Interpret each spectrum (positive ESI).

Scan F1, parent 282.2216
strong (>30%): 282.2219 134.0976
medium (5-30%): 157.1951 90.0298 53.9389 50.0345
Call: Likely formula C20H27N ([M+H]+, ion C20H28N+). (p = 0.90). tR 5.6 min.
Annotated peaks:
- 282.2219 C20H28N+ (precursor)
- 134.0976 C9H12N+

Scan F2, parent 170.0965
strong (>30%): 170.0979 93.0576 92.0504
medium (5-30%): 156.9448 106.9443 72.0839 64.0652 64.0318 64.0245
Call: The ion is C12H12N+. Class: Benzene and substituted derivatives. (p = 1.00). tR 8.8 min.
Annotated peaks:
- 170.0979 C12H12N+ (precursor)
- 93.0576 C6H7N+•
- 92.0504 C6H6N+ (C6H6 lost)

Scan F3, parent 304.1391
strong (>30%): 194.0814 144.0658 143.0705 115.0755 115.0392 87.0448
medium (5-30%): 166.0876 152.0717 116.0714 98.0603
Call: The ion is C13H22NO7+. Class: Carboxylic acids and derivatives. (p = 1.00). tR 7.3 min.
Annotated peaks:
- 194.0814 C10H12NO3+
- 166.0876 C9H12NO2+
- 152.0717 C8H10NO2+
- 144.0658 C6H10NO3+
- 143.0705 C7H11O3+
- 116.0714 C5H10NO2+
- 115.0755 C6H11O2+
- 115.0392 C5H7O3+
- 98.0603 C5H8NO+
- 87.0448 C4H7O2+

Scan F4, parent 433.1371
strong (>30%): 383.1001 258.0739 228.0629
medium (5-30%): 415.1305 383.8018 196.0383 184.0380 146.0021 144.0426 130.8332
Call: The ion is C22H22N2NaO6+. This ion alone may not settle the call. (p = 0.93). tR 9.0 min.
Annotated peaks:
- 258.0739 C12H13NNaO4+
- 228.0629 C11H11NNaO3+
- 196.0383 C10H7NNaO2+
- 184.0380 C9H7NNaO2+
- 144.0426 C7H7NNaO+

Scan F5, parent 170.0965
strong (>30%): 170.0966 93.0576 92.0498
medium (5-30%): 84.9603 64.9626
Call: The ion is C12H12N+. Class: Benzene and substituted derivatives. (p = 1.00). tR 8.2 min.
Annotated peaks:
- 170.0966 C12H12N+ (precursor)
- 93.0576 C6H7N+•
- 92.0498 C6H6N+ (C6H6 lost)

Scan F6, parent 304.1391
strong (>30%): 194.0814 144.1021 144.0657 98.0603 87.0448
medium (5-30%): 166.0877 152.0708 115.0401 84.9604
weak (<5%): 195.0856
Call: The ion is C13H22NO7+. Class: Carboxylic acids and derivatives. (p = 1.00). tR 7.5 min.
Annotated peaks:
- 194.0814 C10H12NO3+
- 166.0877 C9H12NO2+
- 152.0708 C8H10NO2+
- 144.1021 C7H14NO2+
- 144.0657 C6H10NO3+
- 115.0401 C5H7O3+
- 98.0603 C5H8NO+
- 87.0448 C4H7O2+

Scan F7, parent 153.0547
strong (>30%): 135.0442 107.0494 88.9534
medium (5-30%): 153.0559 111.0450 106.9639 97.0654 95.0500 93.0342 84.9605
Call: The ion is C8H9O3+. (p = 1.00). tR 8.3 min.
Annotated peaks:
- 153.0559 C8H9O3+ (precursor)
- 135.0442 C8H7O2+ (H2O lost)
- 111.0450 C6H7O2+ (C2H2O lost)
- 107.0494 C7H7O+ (CH2O2 lost)
- 97.0654 C6H9O+ (C2O2 lost)
- 95.0500 C6H7O+ (C2H2O2 lost)
- 93.0342 C6H5O+ (C2H4O2 lost)

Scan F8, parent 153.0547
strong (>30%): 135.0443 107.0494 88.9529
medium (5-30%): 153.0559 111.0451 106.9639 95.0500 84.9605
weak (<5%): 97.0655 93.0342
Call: The ion is C8H9O3+. (p = 1.00). tR 8.3 min.
Annotated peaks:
- 153.0559 C8H9O3+ (precursor)
- 135.0443 C8H7O2+ (H2O lost)
- 111.0451 C6H7O2+ (C2H2O lost)
- 107.0494 C7H7O+ (CH2O2 lost)
- 97.0655 C6H9O+ (C2O2 lost)
- 95.0500 C6H7O+ (C2H2O2 lost)
- 93.0342 C6H5O+ (C2H4O2 lost)

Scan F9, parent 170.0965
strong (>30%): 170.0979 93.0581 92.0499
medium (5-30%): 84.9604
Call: The ion is C12H12N+. (p = 1.00). tR 7.6 min.
Annotated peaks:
- 170.0979 C12H12N+ (precursor)
- 93.0581 C6H7N+•
- 92.0499 C6H6N+ (C6H6 lost)

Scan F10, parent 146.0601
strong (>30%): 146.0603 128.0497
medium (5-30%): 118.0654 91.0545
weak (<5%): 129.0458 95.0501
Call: The ion is C9H8NO+. Class: Isoquinolines and derivatives. (p = 1.00). tR 7.5 min.
Annotated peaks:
- 146.0603 C9H8NO+ (precursor)
- 128.0497 C9H6N+ (H2O lost)
- 118.0654 C8H8N+ (CO lost)
- 91.0545 C7H7+ (C2HNO lost)

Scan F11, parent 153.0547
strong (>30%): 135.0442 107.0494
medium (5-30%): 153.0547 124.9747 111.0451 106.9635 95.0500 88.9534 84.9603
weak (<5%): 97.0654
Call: The ion is C8H9O3+. (p = 1.00). tR 8.1 min.
Annotated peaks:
- 153.0547 C8H9O3+ (precursor)
- 135.0442 C8H7O2+ (H2O lost)
- 111.0451 C6H7O2+ (C2H2O lost)
- 107.0494 C7H7O+ (CH2O2 lost)
- 97.0654 C6H9O+ (C2O2 lost)
- 95.0500 C6H7O+ (C2H2O2 lost)

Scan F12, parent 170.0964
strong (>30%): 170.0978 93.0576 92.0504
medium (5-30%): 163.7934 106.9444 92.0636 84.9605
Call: The ion is C12H12N+. Class: Benzene and substituted derivatives. (p = 1.00). tR 8.6 min.
Annotated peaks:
- 170.0978 C12H12N+ (precursor)
- 93.0576 C6H7N+•
- 92.0504 C6H6N+ (C6H6 lost)

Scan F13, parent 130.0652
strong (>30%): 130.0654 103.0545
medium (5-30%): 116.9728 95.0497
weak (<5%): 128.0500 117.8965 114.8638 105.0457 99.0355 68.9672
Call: The ion is C9H8N+. (p = 1.00). tR 8.9 min.
Annotated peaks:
- 130.0654 C9H8N+ (precursor)
- 103.0545 C8H7+ (HCN lost)

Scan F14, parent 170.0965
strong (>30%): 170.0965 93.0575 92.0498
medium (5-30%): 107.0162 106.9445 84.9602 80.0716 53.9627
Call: The ion is C12H12N+. Class: Benzene and substituted derivatives. (p = 1.00). tR 8.3 min.
Annotated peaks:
- 170.0965 C12H12N+ (precursor)
- 93.0575 C6H7N+•
- 92.0498 C6H6N+ (C6H6 lost)

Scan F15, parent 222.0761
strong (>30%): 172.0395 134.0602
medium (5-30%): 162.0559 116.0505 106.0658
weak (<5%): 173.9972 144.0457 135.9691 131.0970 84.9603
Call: Likely formula C11H11NO4 ([M+H]+, ion C11H12NO4+). (p = 0.97). tR 7.4 min.
Annotated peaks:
- 172.0395 C10H6NO2+ (CH6O2 lost)
- 162.0559 C9H8NO2+ (C2H4O2 lost)
- 144.0457 C9H6NO+ (C2H6O3 lost)
- 134.0602 C8H8NO+ (C3H4O3 lost)
- 116.0505 C8H6N+
- 106.0658 C7H8N+

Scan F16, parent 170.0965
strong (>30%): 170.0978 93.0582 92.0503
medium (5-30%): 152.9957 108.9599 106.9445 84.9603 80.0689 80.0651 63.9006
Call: The ion is C12H12N+. Class: Benzene and substituted derivatives. (p = 1.00). tR 8.9 min.
Annotated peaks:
- 170.0978 C12H12N+ (precursor)
- 93.0582 C6H7N+•
- 92.0503 C6H6N+ (C6H6 lost)

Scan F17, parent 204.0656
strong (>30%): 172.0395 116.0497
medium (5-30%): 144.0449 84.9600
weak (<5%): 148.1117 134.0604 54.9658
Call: Likely formula C11H9NO3 ([M+H]+, ion C11H10NO3+). (p = 0.84). tR 7.4 min.
Annotated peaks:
- 172.0395 C10H6NO2+ (CH4O lost)
- 144.0449 C9H6NO+ (C2H4O2 lost)
- 116.0497 C8H6N+ (C3H4O3 lost)

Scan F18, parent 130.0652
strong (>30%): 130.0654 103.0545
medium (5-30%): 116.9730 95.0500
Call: The ion is C9H8N+. (p = 1.00). tR 8.9 min.
Annotated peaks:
- 130.0654 C9H8N+ (precursor)
- 103.0545 C8H7+ (HCN lost)

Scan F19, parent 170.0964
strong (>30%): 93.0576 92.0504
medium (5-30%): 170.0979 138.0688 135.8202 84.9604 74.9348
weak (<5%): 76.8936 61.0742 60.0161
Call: The ion is C12H12N+. Class: Benzene and substituted derivatives. (p = 1.00). tR 8.0 min.
Annotated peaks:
- 170.0979 C12H12N+ (precursor)
- 93.0576 C6H7N+•
- 92.0504 C6H6N+ (C6H6 lost)

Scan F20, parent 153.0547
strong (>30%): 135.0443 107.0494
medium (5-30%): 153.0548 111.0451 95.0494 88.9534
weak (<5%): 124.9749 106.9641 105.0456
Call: The ion is C8H9O3+. (p = 1.00). tR 7.9 min.
Annotated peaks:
- 153.0548 C8H9O3+ (precursor)
- 135.0443 C8H7O2+ (H2O lost)
- 111.0451 C6H7O2+ (C2H2O lost)
- 107.0494 C7H7O+ (CH2O2 lost)
- 95.0494 C6H7O+ (C2H2O2 lost)

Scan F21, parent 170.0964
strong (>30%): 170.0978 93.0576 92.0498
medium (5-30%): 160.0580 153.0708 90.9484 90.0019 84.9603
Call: The ion is C12H12N+. Class: Benzene and substituted derivatives. (p = 1.00). tR 8.1 min.
Annotated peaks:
- 170.0978 C12H12N+ (precursor)
- 153.0708 C12H9+ (NH3 lost)
- 93.0576 C6H7N+•
- 92.0498 C6H6N+ (C6H6 lost)

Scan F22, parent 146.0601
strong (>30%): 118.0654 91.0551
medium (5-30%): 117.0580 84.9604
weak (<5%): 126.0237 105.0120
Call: The ion is C9H8NO+. (p = 1.00). tR 7.8 min.
Annotated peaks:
- 118.0654 C8H8N+ (CO lost)
- 117.0580 C8H7N+•
- 91.0551 C7H7+ (C2HNO lost)

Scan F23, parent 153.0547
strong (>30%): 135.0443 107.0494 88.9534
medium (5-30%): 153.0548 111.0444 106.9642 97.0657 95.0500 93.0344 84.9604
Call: The ion is C8H9O3+. (p = 1.00). tR 8.2 min.
Annotated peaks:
- 153.0548 C8H9O3+ (precursor)
- 135.0443 C8H7O2+ (H2O lost)
- 111.0444 C6H7O2+ (C2H2O lost)
- 107.0494 C7H7O+ (CH2O2 lost)
- 97.0657 C6H9O+ (C2O2 lost)
- 95.0500 C6H7O+ (C2H2O2 lost)
- 93.0344 C6H5O+ (C2H4O2 lost)

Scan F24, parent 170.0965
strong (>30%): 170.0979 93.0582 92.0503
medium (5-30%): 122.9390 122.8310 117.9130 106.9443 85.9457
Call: The ion is C12H12N+. Class: Benzene and substituted derivatives. May be an in-source fragment. (p = 1.00). tR 9.1 min.
Annotated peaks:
- 170.0979 C12H12N+ (precursor)
- 93.0582 C6H7N+•
- 92.0503 C6H6N+ (C6H6 lost)

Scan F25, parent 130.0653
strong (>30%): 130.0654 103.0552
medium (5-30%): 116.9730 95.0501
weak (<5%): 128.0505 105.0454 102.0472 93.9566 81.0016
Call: The ion is C9H8N+. (p = 1.00). tR 8.8 min.
Annotated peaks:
- 130.0654 C9H8N+ (precursor)
- 103.0552 C8H7+ (HCN lost)

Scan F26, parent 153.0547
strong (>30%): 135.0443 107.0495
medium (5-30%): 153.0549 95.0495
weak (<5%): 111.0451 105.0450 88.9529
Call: Likely formula C8H8O3 ([M+H]+, ion C8H9O3+). (p = 0.86). tR 7.8 min.
Structure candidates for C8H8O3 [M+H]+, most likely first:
- 13% 2,4'-dihydroxyacetophenone, O=C(CO)c1ccc(O)cc1
- 4% 2',4'-dihydroxyacetophenone, CC(=O)c1ccc(O)cc1O
- 83% something else
Annotated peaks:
- 153.0549 C8H9O3+ (precursor)
- 135.0443 C8H7O2+ (H2O lost)
- 111.0451 C6H7O2+ (C2H2O lost)
- 107.0495 C7H7O+ (CH2O2 lost)
- 95.0495 C6H7O+ (C2H2O2 lost)

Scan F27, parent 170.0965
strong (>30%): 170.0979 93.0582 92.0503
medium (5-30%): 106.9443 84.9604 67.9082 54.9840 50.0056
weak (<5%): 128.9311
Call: The ion is C12H12N+. Class: Benzene and substituted derivatives. (p = 1.00). tR 9.0 min.
Annotated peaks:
- 170.0979 C12H12N+ (precursor)
- 93.0582 C6H7N+•
- 92.0503 C6H6N+ (C6H6 lost)

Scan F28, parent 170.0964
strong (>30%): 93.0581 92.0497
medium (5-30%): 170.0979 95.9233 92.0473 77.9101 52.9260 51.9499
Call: The ion is C12H12N+. Class: Benzene and substituted derivatives. (p = 1.00). tR 7.4 min.
Annotated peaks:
- 170.0979 C12H12N+ (precursor)
- 93.0581 C6H7N+•
- 92.0497 C6H6N+ (C6H6 lost)

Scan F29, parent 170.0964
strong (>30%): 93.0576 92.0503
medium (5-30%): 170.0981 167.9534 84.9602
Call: The ion is C12H12N+. Class: Benzene and substituted derivatives. (p = 1.00). tR 6.4 min.
Annotated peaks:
- 170.0981 C12H12N+ (precursor)
- 93.0576 C6H7N+•
- 92.0503 C6H6N+ (C6H6 lost)

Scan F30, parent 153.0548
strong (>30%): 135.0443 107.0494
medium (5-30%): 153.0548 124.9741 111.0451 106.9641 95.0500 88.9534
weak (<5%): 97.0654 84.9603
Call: The ion is C8H9O3+. (p = 1.00). tR 8.1 min.
Annotated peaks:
- 153.0548 C8H9O3+ (precursor)
- 135.0443 C8H7O2+ (H2O lost)
- 111.0451 C6H7O2+ (C2H2O lost)
- 107.0494 C7H7O+ (CH2O2 lost)
- 95.0500 C6H7O+ (C2H2O2 lost)

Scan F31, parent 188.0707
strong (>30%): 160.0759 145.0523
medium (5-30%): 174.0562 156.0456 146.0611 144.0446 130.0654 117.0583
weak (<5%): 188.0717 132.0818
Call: The ion is C11H10NO2+. (p = 0.99). tR 7.6 min.
Annotated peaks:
- 188.0717 C11H10NO2+ (precursor)
- 174.0562 C10H8NO2+ (CH2 lost)
- 160.0759 C10H10NO+ (CO lost)
- 156.0456 C10H6NO+ (CH4O lost)
- 146.0611 C9H8NO+ (C2H2O lost)
- 145.0523 C9H7NO+•
- 144.0446 C9H6NO+ (C2H4O lost)
- 132.0818 C9H10N+ (C2O2 lost)
- 130.0654 C9H8N+ (C2H2O2 lost)
- 117.0583 C8H7N+•

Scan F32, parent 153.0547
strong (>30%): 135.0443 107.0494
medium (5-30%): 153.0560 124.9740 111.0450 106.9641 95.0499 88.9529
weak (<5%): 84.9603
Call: The ion is C8H9O3+. (p = 1.00). tR 8.0 min.
Annotated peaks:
- 153.0560 C8H9O3+ (precursor)
- 135.0443 C8H7O2+ (H2O lost)
- 111.0450 C6H7O2+ (C2H2O lost)
- 107.0494 C7H7O+ (CH2O2 lost)
- 95.0499 C6H7O+ (C2H2O2 lost)

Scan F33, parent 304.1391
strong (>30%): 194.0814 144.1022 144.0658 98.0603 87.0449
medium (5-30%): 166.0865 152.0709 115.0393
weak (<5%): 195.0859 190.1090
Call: The ion is C13H22NO7+. Class: Carboxylic acids and derivatives. (p = 1.00). tR 7.4 min.
Annotated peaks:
- 194.0814 C10H12NO3+
- 190.1090 C8H16NO4+
- 166.0865 C9H12NO2+
- 152.0709 C8H10NO2+
- 144.1022 C7H14NO2+
- 144.0658 C6H10NO3+
- 115.0393 C5H7O3+
- 98.0603 C5H8NO+
- 87.0449 C4H7O2+

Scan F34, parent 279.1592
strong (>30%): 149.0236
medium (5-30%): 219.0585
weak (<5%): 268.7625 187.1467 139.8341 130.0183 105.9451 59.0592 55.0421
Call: Likely formula C16H22O4 ([M+H]+, ion C16H23O4+). Class: Benzene and substituted derivatives. (p = 0.95). tR 6.9 min.
Structure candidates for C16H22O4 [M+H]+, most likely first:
- 30% Diisobutyl phthalate, CC(C)COC(=O)c1ccccc1C(=O)OCC(C)C
- 7% Dibutyl phthalate, CCCCOC(=O)c1ccccc1C(=O)OCCCC
- 6% Octyl hydrogen phthalate, CCCCCCCCOC(=O)c1ccccc1C(=O)O
- 5% MEHP, CCCCC(CC)COC(=O)c1ccccc1C(=O)O
- 52% something else
Annotated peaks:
- 149.0236 C8H5O3+

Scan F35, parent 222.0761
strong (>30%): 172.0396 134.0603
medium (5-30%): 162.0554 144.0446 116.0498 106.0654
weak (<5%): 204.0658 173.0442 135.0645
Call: Likely formula C11H11NO4 ([M+H]+, ion C11H12NO4+). (p = 0.97). tR 7.4 min.
Annotated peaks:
- 172.0396 C10H6NO2+ (CH6O2 lost)
- 162.0554 C9H8NO2+ (C2H4O2 lost)
- 144.0446 C9H6NO+ (C2H6O3 lost)
- 134.0603 C8H8NO+ (C3H4O3 lost)
- 116.0498 C8H6N+
- 106.0654 C7H8N+

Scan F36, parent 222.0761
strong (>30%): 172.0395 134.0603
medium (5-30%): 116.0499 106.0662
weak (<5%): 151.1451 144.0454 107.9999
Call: Likely formula C11H11NO4 ([M+H]+, ion C11H12NO4+). (p = 0.97). tR 7.1 min.
Annotated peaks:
- 172.0395 C10H6NO2+ (CH6O2 lost)
- 134.0603 C8H8NO+ (C3H4O3 lost)
- 116.0499 C8H6N+
- 106.0662 C7H8N+

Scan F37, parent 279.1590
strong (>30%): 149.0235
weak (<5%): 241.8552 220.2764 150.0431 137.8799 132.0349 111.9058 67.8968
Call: Likely formula C16H22O4 ([M+H]+, ion C16H23O4+). Class: Benzene and substituted derivatives. (p = 0.95). tR 5.9 min.
Structure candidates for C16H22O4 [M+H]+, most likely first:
- 34% Dibutyl phthalate, CCCCOC(=O)c1ccccc1C(=O)OCCCC
- 7% Diisobutyl phthalate, CC(C)COC(=O)c1ccccc1C(=O)OCC(C)C
- 6% Octyl hydrogen phthalate, CCCCCCCCOC(=O)c1ccccc1C(=O)O
- 53% something else
Annotated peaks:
- 149.0235 C8H5O3+

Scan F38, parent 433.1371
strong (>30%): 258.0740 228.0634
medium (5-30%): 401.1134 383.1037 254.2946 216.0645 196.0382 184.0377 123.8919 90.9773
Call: The ion is C22H22N2NaO6+. This ion alone may not settle the call. (p = 0.93). tR 8.9 min.
Annotated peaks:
- 401.1134 C21H18N2NaO5+ (CH4O lost)
- 258.0740 C12H13NNaO4+
- 228.0634 C11H11NNaO3+
- 216.0645 C10H11NNaO3+
- 196.0382 C10H7NNaO2+
- 184.0377 C9H7NNaO2+

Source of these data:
Instrument: Thermo Fusion
Sample: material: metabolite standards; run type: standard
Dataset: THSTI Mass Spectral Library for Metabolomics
Keywords: metabolomics, standards
